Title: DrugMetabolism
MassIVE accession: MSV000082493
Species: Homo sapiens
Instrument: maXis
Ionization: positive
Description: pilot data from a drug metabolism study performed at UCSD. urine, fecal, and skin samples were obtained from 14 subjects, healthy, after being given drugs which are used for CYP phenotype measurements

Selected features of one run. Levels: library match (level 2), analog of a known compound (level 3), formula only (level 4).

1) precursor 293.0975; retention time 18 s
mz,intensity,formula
114.055,3,
132.065,36,C5H10NO3+
160.060,100,C6H10NO4+
161.062,8,
247.091,6,C9H15N2O6+ loss of CH2O2
293.097,33,C10H17N2O8+ precursor
Assignment: [M+H]+ of C10H16N2O8: EDTA, O=C(O)CN(CCN(CC(=O)O)CC(=O)O)CC(=O)O. Estimated probability 0.94.
Structure candidates for C10H16N2O8 [M+H]+, most likely first: EDTA, O=C(O)CN(CCN(CC(=O)O)CC(=O)O)CC(=O)O: 0.94; not listed: 0.06

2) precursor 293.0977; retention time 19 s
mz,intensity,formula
132.065,26,C5H10NO3+
160.060,100,C6H10NO4+
161.063,7,
247.094,5,C9H15N2O6+ loss of CH2O2
293.098,37,C10H17N2O8+ precursor
Assignment: Level 2: EDTA | C10H16N2O8 | [M+H]+ | O=C(O)CN(CCN(CC(=O)O)CC(=O)O)CC(=O)O Isomers are not excluded.

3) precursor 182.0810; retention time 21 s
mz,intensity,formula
79.054,3,
91.038,3,
114.065,3,
118.067,3,
119.049,6,C8H7O+ loss of CH5NO2
121.064,3,
123.043,18,C7H7O2+ loss of C2H5NO
124.865,4,
136.075,100,C8H10NO+ loss of CH2O2
137.079,6,
147.043,23,C9H7O2+ loss of H2O + NH3
164.073,3,
165.053,74,C9H9O3+ loss of NH3
166.058,3,
182.082,60,C9H12NO3+ precursor
Assignment: Putatively Tyrosine (C9H11NO3, [M+H]+): NC(Cc1ccc(O)cc1)C(=O)O No standard was run, so an isomer is possible.

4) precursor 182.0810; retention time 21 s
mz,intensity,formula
101.995,2,
119.049,7,C8H7O+ loss of CH5NO2
123.044,16,C7H7O2+ loss of C2H5NO
136.075,100,C8H10NO+ loss of CH2O2
137.082,6,
141.957,2,
144.997,2,
147.043,8,C9H7O2+ loss of H2O + NH3
165.055,90,C9H9O3+ loss of NH3
166.057,7,
182.080,47,C9H12NO3+ precursor
Assignment: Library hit: Tyrosine; C9H11NO3; [M+H]+; O=C(O)C(N)Cc1ccc(O)cc1.

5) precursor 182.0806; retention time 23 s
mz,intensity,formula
119.048,6,C8H7O+ loss of CH5NO2
120.053,3,
123.044,26,C7H7O2+ loss of C2H5NO
136.076,87,C8H10NO+ loss of CH2O2
137.078,7,
141.959,6,
147.045,7,
165.054,100,C9H9O3+ loss of NH3
182.082,41,C9H12NO3+ precursor
Assignment: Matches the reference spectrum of Tyrosine. Formula C9H11NO3, ion [M+H]+, structure NC(Cc1ccc(O)cc1)C(=O)O.

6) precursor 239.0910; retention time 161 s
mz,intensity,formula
134.067,6,
164.108,5,
165.047,5,
176.078,4,
179.070,58,C10H11O3+ loss of C2H4O2
180.070,3,
181.075,3,
193.086,100,C11H13O3+ loss of CH2O2
194.088,9,
203.081,6,
221.081,27,C12H13O4+ loss of H2O
223.104,3,
239.090,87,C12H15O5+ precursor
Assignment: Likely formula C12H14O5 ([M+H]+, ion C12H15O5+). Estimated probability 0.96.
Structure candidates for C12H14O5 [M+H]+, most likely first: 3-carboxy-4-methyl-5-propylene-2-furanpropanoic acid, CC=Cc1oc(CCC(=O)O)c(C(=O)O)c1C: 0.35; 3,4-dimethyl-5-carboxyethyl-2-furanacrylic acid, Cc1c(C=CC(=O)O)oc(CCC(=O)O)c1C: 0.14; CC1=CC(=O)C(CC(=O)O)(CC(=O)O)C(C)=C1: 0.04; CC1=CC=C(C)C(CC(=O)O)(CC(=O)O)C1=O: 0.03; not listed: 0.44

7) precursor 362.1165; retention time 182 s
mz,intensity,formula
120.080,5,C8H10N+
121.087,1,C5H13O3+
136.075,2,C8H10NO+
149.071,15,C8H9N2O+
150.090,18,C9H12NO+
151.097,7,
152.104,1,
166.086,4,C9H12NO2+
167.025,1,
168.101,16,C9H14NO2+
169.106,2,
195.022,6,
196.024,1,
214.053,8,C9H12NO3S+
215.054,1,
240.110,1,
268.105,2,
271.146,1,
283.132,2,
298.154,15,C17H20N3O2+ loss of O2S
299.155,3,
362.117,100,C17H20N3O4S+ precursor
Assignment: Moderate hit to Omeprazole sulfone, COc1ccc2[nH]c(S(=O)(=O)Cc3ncc(C)c(OC)c3C)nc2c1; C17H19N3O4S as [M+H]+. The formula is firmer than the structure.

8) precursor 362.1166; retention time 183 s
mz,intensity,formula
120.079,4,C8H10N+
121.083,1,
134.046,1,C4H8NO4+
136.074,2,C8H10NO+
149.070,12,C8H9N2O+
150.091,14,C9H12NO+
151.098,4,
166.087,4,C9H12NO2+
167.087,1,C10H15S+
168.101,16,C9H14NO2+
169.104,2,
195.022,6,
196.025,1,
214.054,6,C9H12NO3S+
215.061,1,
257.124,1,
268.109,1,
283.129,2,
298.154,17,C17H20N3O2+ loss of O2S
299.156,2,
362.117,100,C17H20N3O4S+ precursor
Assignment: C17H19N3O4S, [M+H]+: Omeprazole sulfone or an isomer (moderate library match). COc1ccc2[nH]c(S(=O)(=O)Cc3ncc(C)c(OC)c3C)nc2c1

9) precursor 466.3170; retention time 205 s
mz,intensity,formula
158.083,5,
159.119,6,
161.134,4,
199.148,5,C15H19+
201.160,5,
210.109,4,
213.168,4,
227.143,12,C16H19O+
227.178,5,C17H23+
228.147,7,
229.157,5,C16H21O+
237.163,3,
239.176,7,
319.244,9,
337.255,40,
338.257,7,
412.285,100,C26H38NO3+ loss of 3 H2O
413.292,25,
430.292,45,C26H40NO4+ loss of 2 H2O
431.286,6,
448.300,9,
466.317,7,C26H44NO6+ precursor
Assignment: Tentative: glycocholic acid (C26H43NO6, [M+H]+), C(=O)(O)CNC(=O)CCC(C)C1CCC2C3C(O)CC4CC(O)CCC4(C)C3CC(O)C12C, or a close isomer.

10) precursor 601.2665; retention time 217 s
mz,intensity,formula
187.122,4,
192.104,2,
226.111,4,
226.940,3,
239.123,3,
241.124,2,
243.117,7,
255.111,2,
271.139,2,
285.124,13,
299.104,5,
299.141,100,
300.083,2,
300.140,20,C21H18NO+
301.133,5,C20H17N2O+
303.133,17,C16H19N2O4+
304.135,10,
313.120,3,
461.285,3,
462.943,3,
564.192,3,
601.260,7,C33H37N4O7+ precursor
Assignment: Composition C33H37N4O7+; not identified further. Class: Tetrapyrroles and derivatives. Estimated probability 0.95.

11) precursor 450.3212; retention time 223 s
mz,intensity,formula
158.080,4,C7H12NO3+
161.133,3,C12H17+
175.149,4,C13H19+
215.178,4,C16H23+
238.143,2,C13H20NO3+
264.165,3,
321.255,9,C24H33+
322.265,3,
332.225,2,
339.268,14,C24H35O+
340.271,5,
414.301,100,C26H40NO3+ loss of 2 H2O
415.304,28,
416.307,6,
432.311,20,C26H42NO4+ loss of H2O
433.316,5,
Assignment: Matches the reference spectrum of Glycoursodeoxycholic acid. Formula C26H43NO5, ion [M+H]+, structure CC(CCC(=O)NCC(=O)O)C1CCC2C3C(O)CC4CC(O)CCC4(C)C3CCC12C. Ambiguous: Glycohyodeoxycholic acid (CC(CCC(=O)NCC(=O)O)C1CCC2C3CC(O)C4CC(O)CCC4(C)C3CCC12C) fits too.

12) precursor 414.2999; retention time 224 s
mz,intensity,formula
76.039,46,C2H6NO2+
133.103,14,
141.068,9,C11H9+
142.059,11,
147.097,9,
158.081,10,C7H12NO3+
161.133,16,C12H17+
175.145,16,
197.128,11,
201.166,9,
213.165,10,C16H21+
215.185,16,
217.205,11,
220.173,10,
229.193,12,C17H25+
292.191,10,C17H26NO3+
313.175,9,C20H25O3+
321.262,13,
322.258,9,
323.272,19,C24H35+ loss of C2H5NO3
339.269,18,C24H35O+ loss of C2H5NO2
414.300,100,C26H40NO3+ precursor
Assignment: Composition C26H40NO3+; not identified further. Class: Steroids and steroid derivatives. May be an in-source fragment. Estimated probability 0.96.

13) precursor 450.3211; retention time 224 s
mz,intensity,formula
149.128,2,
175.145,4,
201.162,5,C15H21+
211.147,2,
215.179,6,C16H23+
238.143,4,C13H20NO3+
321.254,3,C24H33+
332.227,2,
339.269,7,C24H35O+
340.270,3,
414.301,100,C26H40NO3+ loss of 2 H2O
415.303,20,
416.308,6,
432.310,22,C26H42NO4+ loss of H2O
433.313,10,
434.318,3,
Assignment: [M+H]+, C26H43NO5, C1CC(O)CC2CC(O)C3C(CCC4(C)C(C(C)CCC(=O)NCC(=O)O)CCC34)C12C, Glycoursodeoxycholic acid [level 2] Could also be Glycohyodeoxycholic acid (CC(CCC(=O)NCC(=O)O)C1CCC2C3CC(O)C4CC(O)CCC4(C)C3CCC12C).

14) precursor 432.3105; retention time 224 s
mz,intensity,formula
76.038,7,C2H6NO2+
95.083,8,
137.097,6,C9H13O+
140.073,7,
149.015,8,
149.128,9,
158.079,10,C7H12NO3+
161.131,7,C12H17+
163.148,6,C12H19+
187.133,7,C10H19O3+
213.168,10,
221.975,8,
238.144,7,C13H20NO3+
267.226,7,
322.260,9,
339.072,8,
339.259,29,
396.289,7,C26H38NO2+ loss of 2 H2O
400.134,8,
414.302,100,C26H40NO3+ loss of H2O
415.302,39,
432.309,18,C26H42NO4+ precursor
Assignment: Composition C26H42NO4+; not identified further. Estimated probability 0.98.

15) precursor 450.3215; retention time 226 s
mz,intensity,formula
158.080,5,C7H12NO3+
161.132,3,
175.149,2,
201.164,2,
203.143,2,
215.181,3,
252.159,3,
320.219,2,
321.259,6,
339.267,15,C24H35O+
340.266,2,
414.300,100,C26H40NO3+ loss of 2 H2O
415.304,31,
416.311,8,
432.311,11,C26H42NO4+ loss of H2O
433.311,5,
450.320,3,C26H44NO5+ precursor
Assignment: [M+H]+ of C26H43NO5: Glycoursodeoxycholic acid, CC(CCC(=O)NCC(=O)O)C1CCC2C3C(O)CC4CC(O)CCC4(C)C3CCC12C, or an isomer much like it. Estimated probability 0.98.

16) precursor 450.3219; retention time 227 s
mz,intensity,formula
158.080,4,C7H12NO3+
163.148,3,C12H19+
201.165,3,C15H21+
203.143,2,C14H19O+
215.180,3,C16H23+
231.175,3,
252.160,2,C14H22NO3+
320.223,2,
321.257,8,C24H33+
339.269,18,C24H35O+
340.274,6,
414.300,100,C26H40NO3+ loss of 2 H2O
415.302,30,
416.312,5,
432.311,19,C26H42NO4+ loss of H2O
433.314,3,
450.322,5,C26H44NO5+ precursor
Assignment: Glycoursodeoxycholic acid, C26H43NO5, [M+H]+, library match (level 2). SMILES CC(CCC(=O)NCC(=O)O)C1CCC2C3C(O)CC4CC(O)CCC4(C)C3CCC12C The spectrum does not separate it from Glycohyodeoxycholic acid (CC(CCC(=O)NCC(=O)O)C1CCC2C3CC(O)C4CC(O)CCC4(C)C3CCC12C).

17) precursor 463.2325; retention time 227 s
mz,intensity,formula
113.019,9,
131.032,7,C5H7O4+
141.017,38,C6H5O4+
159.023,12,
163.077,7,
165.096,15,
187.084,6,
191.108,78,C12H15O2+
192.109,14,
205.120,63,C13H17O2+
206.130,15,
217.121,29,C14H17O2+
231.138,7,C15H19O2+
245.151,42,C16H21O2+
285.185,13,C19H25O2+
287.201,100,C19H27O2+
288.205,39,
289.222,8,
299.196,7,
367.143,11,
447.222,8,
463.235,37,C25H35O8+ precursor
Assignment: Composition C25H35O8+; not identified further. Estimated probability 0.97.

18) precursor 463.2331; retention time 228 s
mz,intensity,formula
95.014,7,C5H3O2+
131.042,5,
141.016,38,C6H5O4+
159.028,14,C6H7O5+
163.076,5,C10H11O2+
165.093,10,
189.090,4,C12H13O2+
191.106,65,C12H15O2+
203.108,8,C13H15O2+
205.122,68,C13H17O2+
217.122,19,C14H17O2+
231.134,11,
237.134,4,C10H21O6+
245.151,12,C16H21O2+
285.187,10,C19H25O2+
286.188,6,
287.155,6,
287.201,100,C19H27O2+
288.203,29,
367.141,16,C18H23O8+ loss of C7H12
427.209,8,C25H31O6+ loss of 2 H2O
463.234,33,C25H35O8+ precursor
Assignment: Composition C25H35O8+; not identified further. Estimated probability 0.98.

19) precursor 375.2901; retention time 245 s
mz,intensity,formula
95.084,7,C7H11+
99.047,7,
161.132,6,C12H17+
175.145,7,
189.168,7,
195.136,10,C12H19O2+
201.162,6,C15H21+
221.161,11,
235.171,11,C15H23O2+
247.178,8,
261.192,8,
262.201,7,
289.697,7,
297.251,7,
316.927,6,
337.257,9,
340.276,7,
357.279,100,C24H37O2+ loss of H2O
358.276,11,
359.290,14,
360.188,8,
375.285,6,C24H39O3+ precursor
Assignment: Composition C24H39O3+; not identified further. Estimated probability 0.98.

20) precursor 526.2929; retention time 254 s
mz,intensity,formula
119.084,23,C9H11+
131.088,12,
134.997,13,
137.129,12,
146.002,14,
148.121,13,
190.997,13,
198.033,11,
198.982,14,
201.128,15,C14H17O+
215.175,13,
216.060,13,
227.174,11,
385.274,79,C25H37O3+
386.276,27,
458.793,11,
481.232,39,C25H38O7P+ loss of C2H7N
508.292,40,
509.291,20,
515.055,12,
524.273,62,
526.288,100,C27H45NO7P+ precursor
Assignment: Level 3: LPE 22:6 | C27H44NO7P | [M+H]+.

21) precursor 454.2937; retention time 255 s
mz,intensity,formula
117.880,7,
142.019,6,
189.127,8,C13H17O+
201.037,7,
228.947,8,
280.275,8,
282.278,10,C18H36NO+
292.868,9,
311.772,5,
313.234,4,C18H33O4+
313.273,100,C19H37O3+
314.254,7,
315.280,5,
325.988,9,
329.249,6,
339.250,8,C20H35O4+
370.827,5,
391.102,5,
408.070,6,
412.980,5,
423.485,6,
435.165,4,
Assignment: Lipid: LPE 16:0 (C21H44NO7P, [M+H]+).

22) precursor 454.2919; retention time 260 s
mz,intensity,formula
123.118,6,
142.026,5,C2H9NO4P+
173.025,6,
181.059,6,
181.114,6,
198.053,5,
239.231,6,
279.166,5,
282.280,9,C18H36NO+
298.181,4,
313.275,100,C19H37O3+
314.280,31,
315.284,6,
333.828,5,
360.820,6,
389.308,6,
393.246,9,
394.143,6,
412.470,4,
433.239,5,
436.280,19,C21H43NO6P+ loss of H2O
437.281,6,
Assignment: Level 3: LPE 16:0 | C21H44NO7P | [M+H]+.

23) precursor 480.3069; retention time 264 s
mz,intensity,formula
123.115,7,C9H15+
132.087,8,
184.986,5,
188.157,7,
198.035,9,
209.084,9,
210.956,6,
266.252,6,
282.875,5,
308.294,5,C20H38NO+
309.284,5,
334.107,6,
339.290,100,C21H39O3+
340.263,7,C16H39NO4P+
340.298,11,
345.278,5,
393.931,5,
419.253,20,C21H40O6P+ loss of C2H7NO
425.169,6,
426.216,7,
462.296,19,C23H45NO6P+ loss of H2O
480.313,22,
Assignment: lysophosphatidylethanolamine; LPE 18:1; C23H46NO7P; [M+H]+.

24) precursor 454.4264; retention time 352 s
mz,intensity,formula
79.054,10,C6H7+
138.128,29,C9H16N+
166.122,30,C10H16NO+
184.132,47,C10H18NO2+
186.136,9,
257.046,10,
268.297,21,C18H38N+
268.775,9,
270.316,30,C18H40N+
271.320,17,
273.253,9,
291.796,11,
351.207,10,
392.386,9,C26H50NO+ loss of C2H6O2
408.421,16,C27H54NO+ loss of CH2O2
409.364,12,C26H49O3+ loss of C2H7N
413.269,10,
418.369,14,
433.380,12,
436.413,100,C28H54NO2+ loss of H2O
437.425,21,
454.431,39,
Assignment: Tentative composition C28H56NO3+. Estimated probability 0.80.

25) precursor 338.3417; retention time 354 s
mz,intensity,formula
83.086,6,C6H11+
93.069,2,C7H9+
95.085,3,C7H11+
97.101,5,C7H13+
100.075,3,C5H10NO+
109.102,3,C8H13+
111.117,4,C8H15+
114.091,3,C6H12NO+
121.102,4,C9H13+
125.132,3,C9H17+
128.107,5,C7H14NO+
135.116,8,C10H15+
149.132,3,C11H17+
156.140,4,
181.162,3,
198.183,9,C12H24NO+
226.213,3,
240.229,2,C15H30NO+ loss of C7H14
303.305,12,C22H39+ loss of H2O + NH3
321.315,21,C22H41O+ loss of NH3
322.319,5,
338.342,100,C22H44NO+ precursor
Assignment: Likely formula C22H43NO ([M+H]+, ion C22H44NO+). Estimated probability 0.95.

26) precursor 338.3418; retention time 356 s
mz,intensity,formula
83.086,4,C6H11+
95.085,3,C7H11+
97.100,4,C7H13+
100.074,4,C5H10NO+
109.101,2,C8H13+
111.116,3,C8H15+
114.092,3,C6H12NO+
123.116,3,C9H15+
125.133,4,C9H17+
128.106,4,C7H14NO+
135.116,4,C10H15+
142.121,4,C8H16NO+
149.132,3,C11H17+
156.139,2,C9H18NO+
163.146,2,
170.154,4,C10H20NO+
177.163,3,C13H21+
184.169,4,C11H22NO+
303.305,13,C22H39+ loss of H2O + NH3
321.316,20,C22H41O+ loss of NH3
322.318,6,
338.342,100,C22H44NO+ precursor
Assignment: Lipid FA 22:1 amide (C22H43NO, [M+H]+), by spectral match. Double-bond position and branching are not determined.

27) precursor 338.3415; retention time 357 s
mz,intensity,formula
83.085,5,C6H11+
97.101,6,C7H13+
109.100,4,C8H13+
111.116,5,C8H15+
114.091,4,C6H12NO+
121.101,3,C9H13+
123.117,4,C9H15+
128.106,5,C7H14NO+
135.115,3,C10H15+
137.132,3,C10H17+
139.112,3,C9H15O+
149.131,3,C11H17+
156.138,3,C9H18NO+
163.148,3,C12H19+
170.153,3,C10H20NO+
198.184,4,C12H24NO+
212.202,3,C13H26NO+
303.304,14,C22H39+ loss of H2O + NH3
304.310,3,
321.315,23,C22H41O+ loss of NH3
322.318,5,
338.341,100,C22H44NO+ precursor
Assignment: C22H43NO, seen as [M+H]+: FA 22:1 amide.

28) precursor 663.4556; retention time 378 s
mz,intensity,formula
208.923,10,
284.814,7,
295.095,6,
327.083,9,
354.079,7,
355.076,6,
362.871,6,
383.144,15,C22H24O4P+
439.199,40,C26H32O4P+
495.263,65,C30H40O4P+
496.257,24,
551.329,67,C34H48O4P+
552.336,24,
553.342,17,
606.848,6,
607.386,66,
607.487,8,
608.389,32,
625.466,11,
626.506,8,
634.444,8,
663.453,100,C42H64O4P+ precursor
Assignment: [M+H]+ of C42H63O4P. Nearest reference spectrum Tris(2,4-di-tert-butylphenyl)phosphate, CC(C)(C)c1ccc(OP(=O)(Oc2ccc(C(C)(C)C)cc2C(C)(C)C)Oc2ccc(C(C)(C)C)cc2C(C)(C)C)c(C(C)(C)C)c1; the fit is partial, so an isomer is as likely.
